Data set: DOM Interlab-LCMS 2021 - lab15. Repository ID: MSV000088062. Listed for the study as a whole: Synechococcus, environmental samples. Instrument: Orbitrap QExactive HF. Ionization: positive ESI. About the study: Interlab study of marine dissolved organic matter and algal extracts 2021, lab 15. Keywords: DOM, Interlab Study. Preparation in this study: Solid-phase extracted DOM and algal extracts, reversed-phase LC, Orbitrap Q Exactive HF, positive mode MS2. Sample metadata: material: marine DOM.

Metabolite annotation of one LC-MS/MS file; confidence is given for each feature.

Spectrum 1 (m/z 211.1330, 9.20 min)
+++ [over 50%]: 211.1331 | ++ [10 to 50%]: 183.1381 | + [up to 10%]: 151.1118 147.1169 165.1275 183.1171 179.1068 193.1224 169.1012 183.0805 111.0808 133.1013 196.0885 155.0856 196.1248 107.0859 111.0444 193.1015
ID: Ion formula C12H19O3+; adduct and structure open. Estimated probability 1.00.
Peak assignments: 107.0859: C8H11+ | 111.0444: C6H7O2+ | 111.0808: C7H11O+ | 133.1013: C10H13+ (C2H6O3 lost) | 147.1169: C11H15+ (CH2O2 + H2O lost) | 151.1118: C10H15O+ (C2H4O2 lost) | 165.1275: C11H17O+ (CH2O2 lost) | 179.1068: C11H15O2+ (CH4O lost) | 183.1381: C11H19O2+ (CO lost) | 193.1224: C12H17O2+ (H2O lost) | 211.1331: C12H19O3+ (precursor)

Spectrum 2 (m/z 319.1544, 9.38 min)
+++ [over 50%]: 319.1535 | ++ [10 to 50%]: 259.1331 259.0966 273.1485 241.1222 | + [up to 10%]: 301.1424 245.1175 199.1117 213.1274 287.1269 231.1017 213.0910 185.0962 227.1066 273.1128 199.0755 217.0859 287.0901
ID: Ion formula C18H23O5+; adduct and structure open. Estimated probability 0.99.
Peak assignments: 185.0962: C13H13O+ | 199.0755: C13H11O2+ | 199.1117: C14H15O+ | 213.0910: C14H13O2+ | 213.1274: C15H17O+ | 217.0859: C13H13O3+ | 227.1066: C15H15O2+ (C3H8O3 lost) | 231.1017: C14H15O3+ (C4H8O2 lost) | 241.1222: C16H17O2+ (C2H6O3 lost) | 245.1175: C15H17O3+ (C3H6O2 lost) | 259.0966: C15H15O4+ (C3H8O lost) | 259.1331: C16H19O3+ (C2H4O2 lost) | 273.1128: C16H17O4+ (C2H6O lost) | 273.1485: C17H21O3+ (CH2O2 lost) | 319.1535: C18H23O5+ (precursor)

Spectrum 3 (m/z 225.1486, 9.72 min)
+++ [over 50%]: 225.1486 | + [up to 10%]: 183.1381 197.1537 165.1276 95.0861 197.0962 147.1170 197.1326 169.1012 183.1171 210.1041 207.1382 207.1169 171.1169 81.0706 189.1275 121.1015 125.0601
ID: Ion formula C13H21O3+; adduct and structure open. Estimated probability 1.00.
Peak assignments: 81.0706: C6H9+ | 95.0861: C7H11+ | 121.1015: C9H13+ | 125.0601: C7H9O2+ | 147.1170: C11H15+ (C2H6O3 lost) | 165.1276: C11H17O+ (C2H4O2 lost) | 171.1169: C13H15+ (3 H2O lost) | 183.1381: C11H19O2+ (C2H2O lost) | 189.1275: C13H17O+ (2 H2O lost) | 197.1537: C12H21O2+ (CO lost) | 207.1382: C13H19O2+ (H2O lost) | 225.1486: C13H21O3+ (precursor)

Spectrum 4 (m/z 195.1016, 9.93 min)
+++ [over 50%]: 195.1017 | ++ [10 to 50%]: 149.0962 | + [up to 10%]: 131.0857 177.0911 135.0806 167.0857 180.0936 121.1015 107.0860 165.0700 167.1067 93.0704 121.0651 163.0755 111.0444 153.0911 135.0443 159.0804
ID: Ion formula C11H15O3+; adduct and structure open. Estimated probability 1.00.
Peak assignments: 93.0704: C7H9+ | 107.0860: C8H11+ (C3H4O3 lost) | 111.0444: C6H7O2+ (C5H8O lost) | 121.0651: C8H9O+ (C3H6O2 lost) | 121.1015: C9H13+ (C2H2O3 lost) | 131.0857: C10H11+ (CH2O2 + H2O lost) | 135.0443: C8H7O2+ (C3H8O lost) | 135.0806: C9H11O+ (C2H4O2 lost) | 149.0962: C10H13O+ (CH2O2 lost) | 153.0911: C9H13O2+ (C2H2O lost) | 159.0804: C11H11O+ (2 H2O lost) | 163.0755: C10H11O2+ (CH4O lost) | 167.1067: C10H15O2+ (CO lost) | 177.0911: C11H13O2+ (H2O lost) | 195.1017: C11H15O3+ (precursor)

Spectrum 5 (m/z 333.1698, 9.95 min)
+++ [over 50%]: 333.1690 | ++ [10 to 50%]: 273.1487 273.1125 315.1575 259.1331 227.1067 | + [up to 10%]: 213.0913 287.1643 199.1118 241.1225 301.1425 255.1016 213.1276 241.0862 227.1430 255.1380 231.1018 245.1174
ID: Ion formula C19H25O5+; adduct and structure open. Estimated probability 1.00.
Peak assignments: 199.1118: C14H15O+ | 213.0913: C14H13O2+ | 213.1276: C15H17O+ | 227.1067: C15H15O2+ | 227.1430: C16H19O+ | 231.1018: C14H15O3+ | 241.1225: C16H17O2+ (C3H8O3 lost) | 245.1174: C15H17O3+ (C4H8O2 lost) | 255.1016: C16H15O3+ (C3H10O2 lost) | 255.1380: C17H19O2+ (C2H6O3 lost) | 259.1331: C16H19O3+ (C3H6O2 lost) | 273.1125: C16H17O4+ (C3H8O lost) | 273.1487: C17H21O3+ (C2H4O2 lost) | 287.1643: C18H23O3+ (CH2O2 lost) | 333.1690: C19H25O5+ (precursor)

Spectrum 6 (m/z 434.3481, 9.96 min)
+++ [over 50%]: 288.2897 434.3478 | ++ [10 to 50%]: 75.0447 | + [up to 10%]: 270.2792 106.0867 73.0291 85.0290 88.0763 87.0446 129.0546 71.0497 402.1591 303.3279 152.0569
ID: Ion formula C23H48NO6+; adduct and structure open. Estimated probability 0.96.
Peak assignments: 75.0447: C3H7O2+ | 106.0867: C4H12NO2+ | 270.2792: C17H36NO+ | 288.2897: C17H38NO2+ | 434.3478: C23H48NO6+ (precursor)

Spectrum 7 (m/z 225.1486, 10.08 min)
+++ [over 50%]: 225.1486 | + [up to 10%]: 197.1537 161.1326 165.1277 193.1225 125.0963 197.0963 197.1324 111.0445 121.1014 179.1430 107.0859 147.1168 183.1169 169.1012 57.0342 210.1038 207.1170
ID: Ion formula C13H21O3+; adduct and structure open. Estimated probability 1.00.
Peak assignments: 57.0342: C3H5O+ | 107.0859: C8H11+ | 111.0445: C6H7O2+ | 121.1014: C9H13+ | 125.0963: C8H13O+ | 147.1168: C11H15+ (C2H6O3 lost) | 161.1326: C12H17+ (CH2O2 + H2O lost) | 165.1277: C11H17O+ (C2H4O2 lost) | 179.1430: C12H19O+ (CH2O2 lost) | 193.1225: C12H17O2+ (CH4O lost) | 197.1537: C12H21O2+ (CO lost) | 225.1486: C13H21O3+ (precursor)

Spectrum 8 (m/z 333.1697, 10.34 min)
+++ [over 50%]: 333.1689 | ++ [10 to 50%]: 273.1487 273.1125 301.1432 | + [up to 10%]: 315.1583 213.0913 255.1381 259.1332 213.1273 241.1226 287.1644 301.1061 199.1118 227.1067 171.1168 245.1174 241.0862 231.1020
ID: Ion formula C19H25O5+; adduct and structure open. Estimated probability 1.00.
Peak assignments: 171.1168: C13H15+ | 199.1118: C14H15O+ | 213.0913: C14H13O2+ | 213.1273: C15H17O+ | 227.1067: C15H15O2+ | 231.1020: C14H15O3+ | 241.1226: C16H17O2+ (C3H8O3 lost) | 245.1174: C15H17O3+ (C4H8O2 lost) | 255.1381: C17H19O2+ (C2H6O3 lost) | 259.1332: C16H19O3+ (C3H6O2 lost) | 273.1125: C16H17O4+ (C3H8O lost) | 273.1487: C17H21O3+ (C2H4O2 lost) | 287.1644: C18H23O3+ (CH2O2 lost) | 333.1689: C19H25O5+ (precursor)
